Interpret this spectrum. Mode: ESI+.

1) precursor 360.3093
107.087	4
114.091	3
121.102	4
128.109	4
135.117	3
262.251	4
288.267	4 = C20H34N+ (loss of H8O4)
294.245	5 = C18H32NO2+ (loss of C2H10O2)
306.280	55 = C20H36NO+ (loss of 3 H2O)
307.283	9
322.272	8
323.276	3
324.289	100 = C20H38NO2+ (loss of 2 H2O)
325.290	16
340.286	15
341.281	5
342.298	58 = C20H40NO3+ (loss of H2O)
343.302	15
358.289	17
360.307	93 = precursor
-> C20H42NO4+; most likely C20H41NO4 as [M+H]+. No structure assigned. Estimated probability 0.76. Observed at 194 s.

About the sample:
Source given for the study: animalia
Mass spectrometer: maXis
Preparation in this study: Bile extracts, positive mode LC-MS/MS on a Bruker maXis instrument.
Sample: material: feces; method: positive mode LC-MS/MS, maXis
Project: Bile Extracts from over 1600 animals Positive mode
